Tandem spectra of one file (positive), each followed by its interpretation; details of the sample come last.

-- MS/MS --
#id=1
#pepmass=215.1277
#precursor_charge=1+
    (81.0700,15) C6H9+
    (95.0856,17) C7H11+
    (107.0856,40) C8H11+
    (111.0440,16) C6H7O2+
    (111.0804,16) C7H11O+
    (125.0962,100)
    (133.1010,17) C10H13+
    (137.0961,17) C9H13O+
    (139.0754,13) C8H11O2+
    (151.1120,31) C10H15O+
    (153.0910,78) C9H13O2+
    (179.1068,27) C11H15O2+
    (197.1170,25) C11H17O3+
    (215.1275,34) precursor
-> The ion is C11H19O4+. Estimated probability 1.00. RT = 2.4 min

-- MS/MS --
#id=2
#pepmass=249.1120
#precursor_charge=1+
    (129.0698,12) C10H9+
    (131.0856,21) C10H11+
    (159.0806,31) C11H11O+
    (161.0960,14) C11H13O+
    (163.1118,9) C11H15O+
    (171.0804,8) C12H11O+
    (173.0970,8) C12H13O+
    (187.0752,26) C12H11O2+
    (189.0910,18) C12H13O2+
    (189.1277,9)
    (204.0781,13) C12H12O3+•
    (231.1019,13) C14H15O3+
    (231.1371,9)
    (249.1118,100) precursor
-> The ion is C14H17O4+. Estimated probability 1.00. RT = 2.5 min

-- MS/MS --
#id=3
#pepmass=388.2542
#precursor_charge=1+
    (87.0441,5) C4H7O2+
    (89.0598,100) C4H9O2+
    (133.0859,49) C6H13O3+
    (177.1121,11) C8H17O4+
    (371.2275,16) C16H35O9+
-> [M+NH4]+ of C16H34O9: Octaethylene glycol, OCCOCCOCCOCCOCCOCCOCCOCCO. Estimated probability 0.91. RT = 2.4 min.
Candidates for C16H34O9 [M+NH4]+, with the chance of each: Octaethylene glycol, OCCOCCOCCOCCOCCOCCOCCOCCO: 91%; other: 9%

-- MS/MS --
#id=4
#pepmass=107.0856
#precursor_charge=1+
    (79.0544,72) C6H7+
    (91.0543,99) C7H7+
    (92.0620,3)
    (95.0492,6)
    (105.0699,43)
    (107.0855,100) precursor
-> The ion is C8H11+. Estimated probability 1.00. RT = 2.4 min.
Candidates for C8H12O [M+H-H2O]+, with the chance of each: 2,5-dimethylcyclohexa-2,4-dien-1-ol, CC1=CC=C(C)C(O)C1: 7%; 1,5-dimethylcyclohexa-2,4-dien-1-ol, CC1=CC=CC(C)(O)C1: 6%; 1,4-dimethylcyclohexa-2,4-dien-1-ol, CC1=CCC(C)(O)C=C1: 5%; other: 82%

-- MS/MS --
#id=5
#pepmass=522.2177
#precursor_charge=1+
    (85.0285,50) C4H5O2+
    (97.0284,21) C5H5O2+
    (99.0441,15) C5H7O2+
    (103.0390,79) C4H7O3+
    (109.0287,9) C6H5O2+
    (127.0390,100) C6H7O3+
    (145.0495,50) C6H9O4+
    (163.0603,24) C6H11O5+
    (181.0861,60) C10H13O3+
    (199.0966,26) C10H15O4+
    (209.0812,13) C11H13O4+
    (261.1107,12)
    (265.1055,11)
    (289.1086,14)
-> Likely formula C22H32O13 ([M+NH4]+, ion C22H36NO13+). Estimated probability 0.99. RT = 2.4 min

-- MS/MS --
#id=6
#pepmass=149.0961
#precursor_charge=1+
    (79.0545,9) C6H7+
    (91.0542,27) C7H7+
    (93.0699,40) C7H9+
    (95.0493,7) C6H7O+
    (105.0335,25) C7H5O+
    (105.0700,8) C8H9+
    (107.0491,67) C7H7O+
    (107.0855,50) C8H11+
    (116.0621,4)
    (121.0282,4)
    (121.0648,26) C8H9O+
    (121.1011,24)
    (131.0855,43) C10H11+
    (149.0961,100) precursor
-> The ion is C10H13O+. Estimated probability 1.00. RT = 2.5 min

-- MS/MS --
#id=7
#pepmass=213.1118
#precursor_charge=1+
    (94.0651,27)
    (99.0439,27) C5H7O2+
    (107.0491,44) C7H7O+
    (109.0649,21) C7H9O+
    (119.0604,25)
    (120.0639,35)
    (135.0803,24) C9H11O+
    (153.0910,34) C9H13O2+
    (155.1069,25) C9H15O2+
    (163.0752,26) C10H11O2+
    (167.0704,100) C9H11O3+
    (177.0914,17) C11H13O2+
    (195.1030,27)
    (196.0951,30)
-> Likely formula C11H16O4 ([M+H]+, ion C11H17O4+). Estimated probability 0.91. RT = 2.5 min

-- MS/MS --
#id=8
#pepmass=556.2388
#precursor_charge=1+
    (137.0600,5) C8H9O2+
    (147.0438,10) C9H7O2+
    (149.0596,9) C9H9O2+
    (153.0546,6) C8H9O3+
    (167.0704,40) C9H11O3+
    (175.0754,48) C11H11O2+
    (181.0858,44) C10H13O3+
    (193.0862,7) C11H13O3+
    (271.0963,9) C16H15O4+
    (297.1121,7) C18H17O4+
    (301.1070,19) C17H17O5+
    (303.1228,8) C17H19O5+
    (329.1381,23) C19H21O5+
    (347.1490,100) C19H23O6+
-> Likely formula C26H34O12 ([M+NH4]+, ion C26H38NO12+). Class: 2-arylbenzofuran flavonoids. Estimated probability 0.97. RT = 2.5 min

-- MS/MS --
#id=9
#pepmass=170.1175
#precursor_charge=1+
    (79.0544,40) C6H7+
    (81.0700,13) C6H9+
    (83.0856,61) C6H11+
    (93.0700,23) C7H9+
    (97.1012,100) C7H13+
    (107.0855,92) C8H11+
    (109.1011,13) C8H13+
    (124.1122,49) C8H14N+
    (125.0961,84)
    (135.0803,52) C9H11O+
    (142.1226,29) C8H16NO+
    (152.1067,12) C9H14NO+
    (153.0909,21) C9H13O2+
    (170.1175,84) precursor
-> The ion is C9H16NO2+. Estimated probability 1.00. RT = 2.5 min.
Candidates for C9H17NO3 [M+H-H2O]+, with the chance of each: 9-amino-9-oxononanoic acid, NC(=O)CCCCCCCC(=O)O: 10%; other: 90%

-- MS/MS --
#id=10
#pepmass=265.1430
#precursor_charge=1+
    (95.0490,19) C6H7O+
    (119.0855,31) C9H11+
    (135.0804,34) C9H11O+
    (147.0806,21) C10H11O+
    (159.0806,23) C11H11O+
    (159.1171,23) C12H15+
    (161.0964,22) C11H13O+
    (175.0754,32) C11H11O2+
    (175.1121,20) C12H15O+
    (187.1116,27) C13H15O+
    (201.1273,24) C14H17O+
    (205.1223,20) C13H17O2+
    (247.1326,34) C15H19O3+
    (265.1424,100) precursor
-> The ion is C15H21O4+. Estimated probability 1.00. RT = 2.4 min

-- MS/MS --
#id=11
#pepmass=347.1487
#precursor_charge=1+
    (107.0492,26) C7H7O+
    (121.0648,19) C8H9O+
    (129.0701,21) C10H9+
    (147.0440,54) C9H7O2+
    (147.0804,21) C10H11O+
    (149.0597,31) C9H9O2+
    (153.0548,16) C8H9O3+
    (157.0654,20) C11H9O+
    (167.0704,100) C9H11O3+
    (175.0753,87) C11H11O2+
    (181.0859,81) C10H13O3+
    (211.0752,20) C14H11O2+
    (271.0974,17) C16H15O4+
    (301.1074,30) C17H17O5+
-> The ion is C19H23O6+. Estimated probability 1.00. RT = 2.5 min

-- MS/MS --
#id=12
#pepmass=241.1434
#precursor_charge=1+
    (85.0650,15) C5H9O+
    (97.0648,53) C6H9O+
    (99.0440,100) C5H7O2+
    (109.0648,19) C7H9O+
    (111.0803,27) C7H11O+
    (127.0752,20) C7H11O2+
    (135.0804,17) C9H11O+
    (145.1013,15) C11H13+
    (163.1118,21) C11H15O+
    (177.1272,15) C12H17O+
    (181.1222,39) C11H17O2+
    (205.1223,36) C13H17O2+
    (223.1328,75) C13H19O3+
    (241.1427,42) precursor
-> The ion is C13H21O4+. Estimated probability 0.99. RT = 2.5 min.
Candidates for C13H20O4 [M+H]+, with the chance of each: tridecane-2,5,8,11-tetrone, CCC(=O)CCC(=O)CCC(=O)CCC(C)=O: 10%; tridecane-2,5,8,12-tetrone, CC(=O)CCCC(=O)CCC(=O)CCC(C)=O: 6%; tridecane-2,5,9,12-tetrone, CC(=O)CCC(=O)CCCC(=O)CCC(C)=O: 6%; other: 78%

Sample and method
Study organism: Homo sapiens
MS platform: Q Exactive
Study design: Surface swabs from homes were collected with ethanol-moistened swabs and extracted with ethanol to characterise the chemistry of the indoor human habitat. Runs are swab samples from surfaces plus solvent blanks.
Setting: house
Material: surface swab
Extract: ethanol
Data set: Homechem LCMS data
MassIVE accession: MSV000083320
